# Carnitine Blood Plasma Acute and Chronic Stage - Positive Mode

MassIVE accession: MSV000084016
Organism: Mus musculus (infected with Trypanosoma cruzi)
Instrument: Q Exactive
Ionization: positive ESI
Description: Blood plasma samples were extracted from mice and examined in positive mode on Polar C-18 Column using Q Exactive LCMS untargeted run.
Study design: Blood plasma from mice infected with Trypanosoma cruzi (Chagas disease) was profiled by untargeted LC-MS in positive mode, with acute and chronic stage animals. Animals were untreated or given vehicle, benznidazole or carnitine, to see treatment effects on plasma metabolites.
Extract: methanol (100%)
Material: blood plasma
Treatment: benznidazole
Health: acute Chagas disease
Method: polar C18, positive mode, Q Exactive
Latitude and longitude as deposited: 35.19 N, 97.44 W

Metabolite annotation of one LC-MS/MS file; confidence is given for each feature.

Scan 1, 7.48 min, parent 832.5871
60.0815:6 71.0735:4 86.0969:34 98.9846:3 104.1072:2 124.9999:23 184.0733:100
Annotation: PC 40:7, C48H82NO8P, [M+H]+; phosphatidylcholine by its class-specific fragments.

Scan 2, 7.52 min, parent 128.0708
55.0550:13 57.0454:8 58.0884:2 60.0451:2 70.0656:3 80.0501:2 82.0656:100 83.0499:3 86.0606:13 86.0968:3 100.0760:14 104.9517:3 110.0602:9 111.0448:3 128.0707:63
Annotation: The ion is C6H10NO2+. Likely class: Carboxylic acids and derivatives. Confidence 1.00.

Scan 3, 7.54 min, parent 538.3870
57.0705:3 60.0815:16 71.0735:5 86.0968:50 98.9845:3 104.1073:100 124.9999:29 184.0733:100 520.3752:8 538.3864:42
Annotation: Fragments are those of a lysophosphatidylcholine. Mass fits LPC 19:0, C27H56NO7P, as [M+H]+. The spectrum gives chain length, not branching or attachment site.

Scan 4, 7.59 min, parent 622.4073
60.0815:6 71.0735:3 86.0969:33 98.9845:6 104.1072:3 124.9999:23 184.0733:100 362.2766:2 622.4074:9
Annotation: Likely formula C31H61NO9P ([M]+, ion C31H61NO9P+). Likely class: Glycerophospholipids. Confidence 0.96.

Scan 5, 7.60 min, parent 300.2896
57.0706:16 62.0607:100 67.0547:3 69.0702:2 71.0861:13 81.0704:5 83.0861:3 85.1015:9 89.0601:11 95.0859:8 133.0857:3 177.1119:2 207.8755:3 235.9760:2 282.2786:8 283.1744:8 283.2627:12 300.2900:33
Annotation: Fragment formulas: 283.2627 C18H35O2+, 95.0859 C7H11+, 85.1015 C6H13+, 71.0861 C5H11+, 62.0607 C2H8NO+, 57.0706 C4H9+. C18H37NO2, seen as [M+H]+. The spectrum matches Palmitoylethanolamide, CCCCCCCCCCCCCCCC(=O)NCCO (MSI level 2). In shorthand, NAE 16:0. The spectrum does not place double bonds or branches.

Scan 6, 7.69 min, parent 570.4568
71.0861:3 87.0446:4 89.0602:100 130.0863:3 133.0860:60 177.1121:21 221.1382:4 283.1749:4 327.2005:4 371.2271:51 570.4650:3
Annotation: Fragment formulas: 371.2271 C16H35O9+, 177.1121 C8H17O4+, 133.0860 C6H13O3+, 89.0602 C4H9O2+. Likely formula C29H60O9 ([M+NH4]+, ion C29H64NO9+). Likely class: Organooxygen compounds. Confidence 0.96.
Possible structures for C29H60O9 [M+NH4]+ (probability): CCCCCCCCCCCC(C)OCCOCCOCCOCCOCCOCCOCCOCCO, p=0.26 | CCCCCCCCCCCCCOCCOCCOCCOCCOCCOCCOCCOCCO, p=0.14 | CCCCCCCCCCC(CC)OCCOCCOCCOCCOCCOCCOCCOCCO (in silico), p=0.04 | CCCCCCC(CCCCCC)OCCOCCOCCOCCOCCOCCOCCOCCO (in silico), p=0.03 | other, p=0.53

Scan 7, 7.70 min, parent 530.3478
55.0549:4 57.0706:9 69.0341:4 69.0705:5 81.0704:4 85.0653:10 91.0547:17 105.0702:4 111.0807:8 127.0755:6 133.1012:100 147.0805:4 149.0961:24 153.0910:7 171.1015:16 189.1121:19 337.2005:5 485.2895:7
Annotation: Peaks explained: 189.1121 C9H17O4+, 149.0961 C10H13O+, 133.1012 C10H13+. Likely formula C31H44O6 ([M+NH4]+, ion C31H48NO6+). Likely class: Benzene and substituted derivatives. Confidence 0.90.

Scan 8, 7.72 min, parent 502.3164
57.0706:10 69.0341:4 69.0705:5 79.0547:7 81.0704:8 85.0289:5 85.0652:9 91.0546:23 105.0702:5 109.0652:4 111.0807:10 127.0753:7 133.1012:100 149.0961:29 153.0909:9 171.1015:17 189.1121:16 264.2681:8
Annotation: Fragment formulas: 149.0961 C10H13O+, 133.1012 C10H13+. C29H40O6, [M+NH4]+: c1cc(C2OC(CCC)C3OC(c4ccc(CCC)cc4)OC(C(O)CO)C3O2)ccc1CCC or an isomer (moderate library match). Class: Benzenoids > Benzene and substituted derivatives.

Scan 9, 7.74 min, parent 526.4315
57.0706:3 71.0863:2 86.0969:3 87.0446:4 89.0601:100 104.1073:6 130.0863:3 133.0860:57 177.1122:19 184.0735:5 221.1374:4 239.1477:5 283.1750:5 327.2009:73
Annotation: Likely formula C27H56O8 ([M+NH4]+, ion C27H60NO8+). Likely class: Organooxygen compounds. Confidence 0.98.
Possible structures for C27H56O8 [M+NH4]+ (probability): CCCCCCCCCCCCCOCCOCCOCCOCCOCCOCCOCCO, p=0.19 | CCCCCCCCCCCC(C)OCCOCCOCCOCCOCCOCCOCCO (in silico), p=0.10 | other, p=0.71

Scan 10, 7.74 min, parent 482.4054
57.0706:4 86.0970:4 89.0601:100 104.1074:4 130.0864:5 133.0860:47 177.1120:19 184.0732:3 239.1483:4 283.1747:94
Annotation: Assigned ions: 283.1747 C12H27O7+, 57.0706 C4H9+. Likely formula C25H52O7 ([M+NH4]+, ion C25H56NO7+). Likely class: Organooxygen compounds. Confidence 0.92.
Possible structures for C25H52O7 [M+NH4]+ (probability): CCCCCCCCCCCCCOCCOCCOCCOCCOCCOCCO, p=0.28 | CCCCCCCCCCCC(C)OCCOCCOCCOCCOCCOCCO (in silico), p=0.06 | other, p=0.66

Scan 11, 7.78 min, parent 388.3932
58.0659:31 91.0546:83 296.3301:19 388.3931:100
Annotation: Fragments: 91.0546 C7H7+, 58.0659 C3H8N+. [M]+ of C27H50N: N-Benzyldimethylstearyl ammonium, CCCCCCCCCCCCCCCCCC[N+](C)(C)Cc1ccccc1, or an isomer much like it. Likely class: Benzene and substituted derivatives. Confidence 0.97.
Possible structures for C27H50N [M]+ (probability): N-Benzyldimethylstearyl ammonium, CCCCCCCCCCCCCCCCCC[N+](C)(C)Cc1ccccc1, p=0.97 | other, p=0.03

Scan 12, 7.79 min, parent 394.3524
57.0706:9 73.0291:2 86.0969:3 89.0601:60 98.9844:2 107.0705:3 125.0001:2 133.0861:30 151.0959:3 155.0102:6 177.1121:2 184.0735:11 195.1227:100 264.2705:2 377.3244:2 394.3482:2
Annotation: Likely formula C21H44O5 ([M+NH4]+, ion C21H48NO5+). Likely class: Organooxygen compounds. Confidence 0.96.
Possible structures for C21H44O5 [M+NH4]+ (probability): 2-[2-[2-(2-tridecoxyethoxy)ethoxy]ethoxy]ethanol, CCCCCCCCCCCCCOCCOCCOCCOCCO, p=0.13 | 2-[2-[2-(2-tridecan-7-yloxyethoxy)ethoxy]ethoxy]ethanol, CCCCCCC(CCCCCC)OCCOCCOCCOCCO, p=0.06 | CCCCCCCCCCCC(C)OCCOCCOCCOCCO (in silico), p=0.04 | other, p=0.77

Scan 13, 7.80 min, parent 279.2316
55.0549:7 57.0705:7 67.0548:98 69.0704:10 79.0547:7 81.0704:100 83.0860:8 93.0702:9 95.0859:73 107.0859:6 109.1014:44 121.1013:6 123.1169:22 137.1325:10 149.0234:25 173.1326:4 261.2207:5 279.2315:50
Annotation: Fragment formulas: 95.0859 C7H11+, 81.0704 C6H9+, 67.0548 C5H7+. The ion is C18H31O2+. Likely class: Fatty Acyls. Confidence 1.00.

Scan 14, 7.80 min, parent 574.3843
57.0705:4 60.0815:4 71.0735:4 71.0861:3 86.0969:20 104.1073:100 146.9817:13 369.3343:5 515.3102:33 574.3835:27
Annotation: Likely formula C28H58NO7P ([M+Na]+, ion C28H58NNaO7P+). Confidence 1.00.

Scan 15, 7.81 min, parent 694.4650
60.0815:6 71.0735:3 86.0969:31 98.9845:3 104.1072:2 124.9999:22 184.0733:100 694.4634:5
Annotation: Peaks explained: 184.0733 C5H15NO4P+, 124.9999 C2H6O4P+, 86.0969 C5H12N+, 60.0815 C3H10N+. [M]+ of PC 27:1;O2, C35H69NO10P. Confidence 0.94.

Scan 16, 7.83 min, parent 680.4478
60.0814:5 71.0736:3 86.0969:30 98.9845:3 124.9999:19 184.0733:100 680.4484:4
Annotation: The ion is C34H67NO10P+. Likely class: Glycerophospholipids. Confidence 0.99.

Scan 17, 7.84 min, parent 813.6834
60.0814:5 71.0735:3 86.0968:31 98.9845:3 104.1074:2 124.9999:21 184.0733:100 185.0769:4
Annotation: Lipid: SM 42:2;O2 (C47H93N2O6P, [M+H]+). Only the total of carbons and double bonds is known.

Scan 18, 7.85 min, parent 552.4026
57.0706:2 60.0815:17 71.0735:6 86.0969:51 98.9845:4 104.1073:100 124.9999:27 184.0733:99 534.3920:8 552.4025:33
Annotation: Fragments: 184.0733 C5H15NO4P+, 104.1073 C5H14NO+, 86.0969 C5H12N+. Level 3: LPC 20:0 | C28H58NO7P | [M+H]+.

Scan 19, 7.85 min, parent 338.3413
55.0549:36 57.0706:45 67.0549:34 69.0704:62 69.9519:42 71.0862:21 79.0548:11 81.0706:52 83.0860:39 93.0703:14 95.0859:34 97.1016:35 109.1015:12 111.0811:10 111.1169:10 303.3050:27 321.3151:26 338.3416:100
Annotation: Fragments: 81.0706 C6H9+, 69.0704 C5H9+. C22H43NO, [M+H]+: FA 22:1 amide or an isomer (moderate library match). The chain is known only by its carbons and double bonds.

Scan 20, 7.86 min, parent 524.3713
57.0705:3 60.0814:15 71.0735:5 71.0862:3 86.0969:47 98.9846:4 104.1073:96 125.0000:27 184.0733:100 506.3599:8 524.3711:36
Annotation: [M+H]+ of LPC 18:0, C26H54NO7P (rule-based lipid annotation). Branching and the place of the chain on the backbone are not determined.

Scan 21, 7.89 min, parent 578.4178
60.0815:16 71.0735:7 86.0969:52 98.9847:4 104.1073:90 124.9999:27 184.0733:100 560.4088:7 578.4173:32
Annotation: lysophosphatidylcholine; LPC 22:1; C30H60NO7P; [M+H]+. Double-bond position and branching are not determined.

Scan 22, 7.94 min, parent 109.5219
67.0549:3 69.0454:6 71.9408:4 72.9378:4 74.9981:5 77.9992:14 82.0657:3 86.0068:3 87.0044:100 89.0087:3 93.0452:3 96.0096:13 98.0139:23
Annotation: Not annotated.

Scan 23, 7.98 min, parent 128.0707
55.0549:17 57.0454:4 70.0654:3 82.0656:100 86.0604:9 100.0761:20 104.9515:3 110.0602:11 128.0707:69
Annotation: The ion is C6H10NO2+. Confidence 1.00.

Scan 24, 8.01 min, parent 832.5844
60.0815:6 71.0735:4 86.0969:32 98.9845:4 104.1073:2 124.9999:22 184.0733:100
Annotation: Peaks explained: 184.0733 C5H15NO4P+, 124.9999 C2H6O4P+, 86.0969 C5H12N+, 60.0815 C3H10N+. Lipid: PC 40:7 (C48H82NO8P, [M+H]+).

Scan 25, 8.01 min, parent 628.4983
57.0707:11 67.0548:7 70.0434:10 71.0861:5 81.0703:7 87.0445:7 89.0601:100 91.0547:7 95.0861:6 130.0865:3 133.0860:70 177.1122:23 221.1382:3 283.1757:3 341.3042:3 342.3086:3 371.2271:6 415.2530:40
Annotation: Main product ions: 177.1122 C8H17O4+, 133.0860 C6H13O3+, 89.0601 C4H9O2+. Likely formula C32H66O10 ([M+NH4]+, ion C32H70NO10+). Likely class: Organooxygen compounds. Confidence 0.92.
Possible structures for C32H66O10 [M+NH4]+ (probability): CCCCCCCCCCCCCCOCCOCCOCCOCCOCCOCCOCCOCCOCCO, p=0.50 | other, p=0.50

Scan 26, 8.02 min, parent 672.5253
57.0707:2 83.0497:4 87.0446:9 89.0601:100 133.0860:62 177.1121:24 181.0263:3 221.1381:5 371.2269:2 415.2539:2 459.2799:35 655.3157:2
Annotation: Main product ions: 133.0860 C6H13O3+, 89.0601 C4H9O2+. Likely formula C34H70O11 ([M+NH4]+, ion C34H74NO11+). Likely class: Organooxygen compounds. Confidence 0.92.
Possible structures for C34H70O11 [M+NH4]+ (probability): CCCCCCCCCCCCCCOCCOCCOCCOCCOCCOCCOCCOCCOCCOCCO, p=0.28 | CCCCCCCCCCCCC(C)OCCOCCOCCOCCOCCOCCOCCOCCOCCOCCO (in silico), p=0.05 | other, p=0.67

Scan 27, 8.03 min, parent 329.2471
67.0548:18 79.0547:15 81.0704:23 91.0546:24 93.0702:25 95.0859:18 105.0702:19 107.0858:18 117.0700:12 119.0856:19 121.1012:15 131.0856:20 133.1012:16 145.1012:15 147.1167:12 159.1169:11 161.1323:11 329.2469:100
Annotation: Peaks explained: 93.0702 C7H9+, 91.0546 C7H7+. The ion is C22H33O2+. Likely class: Fatty Acyls. Confidence 1.00.

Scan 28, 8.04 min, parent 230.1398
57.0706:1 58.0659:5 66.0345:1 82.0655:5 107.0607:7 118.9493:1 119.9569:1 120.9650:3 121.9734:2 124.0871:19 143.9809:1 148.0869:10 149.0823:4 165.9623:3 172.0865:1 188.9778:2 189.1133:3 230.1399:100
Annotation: The ion is C12H16N5+. Likely class: Diazines. Confidence 0.94.

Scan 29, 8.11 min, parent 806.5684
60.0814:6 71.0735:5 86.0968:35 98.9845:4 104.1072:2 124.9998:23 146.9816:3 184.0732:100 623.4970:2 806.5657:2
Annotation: Main product ions: 184.0732 C5H15NO4P+, 86.0968 C5H12N+. [M+H]+ of PC 38:6, C46H80NO8P. Confidence 0.99.
